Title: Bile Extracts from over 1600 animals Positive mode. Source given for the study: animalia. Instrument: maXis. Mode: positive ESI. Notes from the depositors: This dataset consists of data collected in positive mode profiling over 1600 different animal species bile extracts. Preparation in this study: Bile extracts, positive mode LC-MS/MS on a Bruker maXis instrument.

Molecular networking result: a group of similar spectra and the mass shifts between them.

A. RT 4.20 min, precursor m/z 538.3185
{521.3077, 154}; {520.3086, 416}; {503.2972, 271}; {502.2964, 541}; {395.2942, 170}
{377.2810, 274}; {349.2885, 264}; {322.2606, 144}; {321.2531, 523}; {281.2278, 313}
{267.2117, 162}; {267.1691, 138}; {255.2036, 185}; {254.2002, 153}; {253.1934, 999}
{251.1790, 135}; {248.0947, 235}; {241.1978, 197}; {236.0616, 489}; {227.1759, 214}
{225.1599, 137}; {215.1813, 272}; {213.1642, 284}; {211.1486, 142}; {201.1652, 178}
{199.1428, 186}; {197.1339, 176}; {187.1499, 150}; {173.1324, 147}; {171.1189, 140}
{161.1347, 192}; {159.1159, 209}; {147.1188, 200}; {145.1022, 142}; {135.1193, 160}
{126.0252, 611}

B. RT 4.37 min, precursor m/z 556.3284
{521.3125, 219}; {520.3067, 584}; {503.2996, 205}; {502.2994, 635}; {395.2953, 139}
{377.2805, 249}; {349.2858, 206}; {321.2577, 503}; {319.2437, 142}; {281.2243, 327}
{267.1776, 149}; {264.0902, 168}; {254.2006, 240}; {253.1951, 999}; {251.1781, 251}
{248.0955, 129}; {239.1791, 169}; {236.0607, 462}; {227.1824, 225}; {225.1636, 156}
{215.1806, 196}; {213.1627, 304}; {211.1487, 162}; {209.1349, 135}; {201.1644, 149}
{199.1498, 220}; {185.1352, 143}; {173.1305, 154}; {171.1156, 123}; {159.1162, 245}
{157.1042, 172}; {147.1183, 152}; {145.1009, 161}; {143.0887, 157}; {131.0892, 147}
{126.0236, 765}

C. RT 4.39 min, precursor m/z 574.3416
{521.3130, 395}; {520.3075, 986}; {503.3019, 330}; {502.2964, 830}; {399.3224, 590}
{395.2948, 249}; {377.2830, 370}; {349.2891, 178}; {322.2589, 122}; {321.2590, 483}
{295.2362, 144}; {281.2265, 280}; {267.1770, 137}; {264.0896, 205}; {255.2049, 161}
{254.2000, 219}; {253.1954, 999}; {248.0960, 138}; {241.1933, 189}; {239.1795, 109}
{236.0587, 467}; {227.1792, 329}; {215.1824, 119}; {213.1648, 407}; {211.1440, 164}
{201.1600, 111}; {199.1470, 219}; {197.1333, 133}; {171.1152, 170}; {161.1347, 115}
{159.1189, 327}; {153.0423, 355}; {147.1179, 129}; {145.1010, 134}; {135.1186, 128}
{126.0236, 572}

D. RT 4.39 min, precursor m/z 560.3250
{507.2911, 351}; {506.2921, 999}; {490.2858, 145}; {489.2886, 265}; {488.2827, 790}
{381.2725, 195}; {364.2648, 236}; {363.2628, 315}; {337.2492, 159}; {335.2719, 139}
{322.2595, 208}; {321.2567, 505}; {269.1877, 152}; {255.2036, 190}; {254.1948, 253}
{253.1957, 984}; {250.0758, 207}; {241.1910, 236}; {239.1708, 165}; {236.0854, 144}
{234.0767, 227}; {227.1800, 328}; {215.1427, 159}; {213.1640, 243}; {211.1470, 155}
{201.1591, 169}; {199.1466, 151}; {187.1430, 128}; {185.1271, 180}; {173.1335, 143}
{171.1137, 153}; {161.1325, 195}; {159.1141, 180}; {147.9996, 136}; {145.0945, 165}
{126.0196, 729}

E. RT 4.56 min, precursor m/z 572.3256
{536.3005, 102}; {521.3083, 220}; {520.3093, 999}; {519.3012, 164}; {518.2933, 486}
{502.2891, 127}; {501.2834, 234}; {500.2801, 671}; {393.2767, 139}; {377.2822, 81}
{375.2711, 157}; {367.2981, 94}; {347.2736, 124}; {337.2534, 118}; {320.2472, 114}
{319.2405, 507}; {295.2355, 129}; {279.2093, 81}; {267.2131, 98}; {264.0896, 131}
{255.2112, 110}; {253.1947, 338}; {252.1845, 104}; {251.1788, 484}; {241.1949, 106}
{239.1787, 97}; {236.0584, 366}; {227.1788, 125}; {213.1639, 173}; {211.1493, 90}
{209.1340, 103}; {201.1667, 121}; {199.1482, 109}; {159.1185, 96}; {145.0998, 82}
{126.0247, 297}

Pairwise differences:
C = A +H4O2 (36.0231)
C = B +H2O (18.0132)
C = E +H2 (2.0160)
C = D +CH2 (14.0166)

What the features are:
C: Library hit: CC(CCC(O)C(C)C(=O)NCCS(=O)(=O)O)C1CCC2C3C(O)CC4CC(O)CCC4(C)C3CC(O)C12C; C29H51NO8S; [M+H]+.
A: Composition C29H48NO6S+; not identified further. (p = 0.96)
B: Assigned ions: 520.3067 C29H46NO5S+, 502.2994 C29H44NO4S+, 281.2243 C21H29+, 253.1951 C19H25+, 251.1781 C19H23+, 213.1627 C16H21+. Composition C29H50NO7S+; not identified further. (p = 1.00)
E: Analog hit: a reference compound | CC(CCC(O)C(C)C(=O)NCCS(=O)(=O)O)C1CCC2C3C(O)CC4CC(O)CCC4(C)C3CC(O)C12C | [M+H]+ | delta -2.0157 | -H2. (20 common, 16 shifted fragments) Ion C29H50NO8S+, neutral C29H49NO8S. Likely change: two fewer hydrogens (one more ring or double bond). Treat the relationship as a lead only.
D: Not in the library, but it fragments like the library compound (CC(CCC(O)C(C)C(=O)NCCS(=O)(=O)O)C1CCC2C3C(O)CC4CC(O)CCC4(C)C3CC(O)C12C) offset by -14.0157 = -CH2. 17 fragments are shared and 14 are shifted. Ion C28H50NO8S+, neutral C28H49NO8S. Probably one CH2 fewer (demethylated form or lower homolog); the site is not known. The scaffold is a hypothesis.
